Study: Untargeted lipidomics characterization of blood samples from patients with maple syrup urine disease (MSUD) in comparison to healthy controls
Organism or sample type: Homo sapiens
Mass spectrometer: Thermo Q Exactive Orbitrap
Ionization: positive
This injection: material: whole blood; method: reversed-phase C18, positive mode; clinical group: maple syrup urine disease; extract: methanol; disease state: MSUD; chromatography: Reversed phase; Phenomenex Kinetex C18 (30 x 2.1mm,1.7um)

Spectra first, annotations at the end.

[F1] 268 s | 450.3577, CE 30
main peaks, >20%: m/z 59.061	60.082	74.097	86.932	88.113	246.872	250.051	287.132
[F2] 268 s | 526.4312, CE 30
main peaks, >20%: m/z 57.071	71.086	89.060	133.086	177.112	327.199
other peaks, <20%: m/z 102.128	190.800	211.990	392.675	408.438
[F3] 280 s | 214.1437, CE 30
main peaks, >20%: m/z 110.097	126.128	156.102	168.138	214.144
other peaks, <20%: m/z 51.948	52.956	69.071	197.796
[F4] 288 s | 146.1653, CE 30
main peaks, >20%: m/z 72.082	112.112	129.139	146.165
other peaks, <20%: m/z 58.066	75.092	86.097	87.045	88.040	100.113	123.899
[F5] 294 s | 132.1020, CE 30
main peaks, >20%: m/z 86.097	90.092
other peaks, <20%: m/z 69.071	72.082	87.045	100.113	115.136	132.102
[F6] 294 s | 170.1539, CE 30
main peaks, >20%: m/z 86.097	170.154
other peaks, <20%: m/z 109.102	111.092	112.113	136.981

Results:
F1 (450.3577): Composition C27H48NO4+; not identified further. This ion alone may not settle the call.
F2 (526.4312): Likely formula C27H56O8 ([M+NH4]+, ion C27H60NO8+).
Peak assignments: 71.086: C5H11+; 57.071: C4H9+
Ranked candidates for C27H56O8 [M+NH4]+: 0.63 CCCCCCCCCCCCCOCCOCCOCCOCCOCCOCCOCCO; 0.04 CC(C)CCCCCCCCCCOCCOCCOCCOCCOCCOCCOCCO; 0.33 not listed
F3 (214.1437): Likely formula C11H19NO3 ([M+H]+, ion C11H20NO3+).
Peak assignments: 214.144: precursor; 168.138: C10H18NO+ (loss of CH2O2); 156.102: C8H14NO2+ (loss of C3H6O); 126.128: C8H16N+ (loss of C3H4O3); 110.097: C7H12N+; 69.071: C5H9+
Ranked candidates for C11H19NO3 [M+H]+: 0.17 CC(=O)CC(C)NC1(C(=O)O)CCCC1 (in silico); 0.03 4-ethyl-6,6-dimethyl-3-(2-oxopropyl)morpholin-2-one, CCN1CC(C)(C)OC(=O)C1CC(C)=O; 0.03 4-methyl-2-(4-oxopentan-2-ylideneamino)pentanoic acid, CC(=O)CC(C)=NC(CC(C)C)C(=O)O; 0.77 not listed
F4 (146.1653): Putatively spermidine (C7H19N3, [M+H]+): NCCCCNCCCN Regioisomers cannot be ruled out by MS2.
Peak assignments: 146.165: precursor; 129.139: C7H17N2+ (loss of NH3); 75.092: C3H11N2+ (loss of C4H9N); 72.082: C4H10N+ (loss of C3H10N2); 58.066: C3H8N+ (loss of C4H12N2)
F5 (132.1020): Likely formula C6H13NO2 ([M+H]+, ion C6H14NO2+).
Peak assignments: 132.102: precursor; 90.092: C4H12NO+ (loss of C2H2O); 86.097: C5H12N+ (loss of CH2O2); 72.082: C4H10N+ (loss of C2H4O2)
Ranked candidates for C6H13NO2 [M+H]+: 0.17 Leucine, CC(C)CC(N)C(=O)O; 0.15 Isoleucine, CCC(C)C(N)C(=O)O; 0.68 not listed
F6 (170.1539): Composition C10H20NO+; not identified further.
Peak assignments: 170.154: precursor; 112.113: C7H14N+ (loss of C3H6O); 109.102: C8H13+ (loss of C2H7NO); 86.097: C5H12N+ (loss of C5H8O)
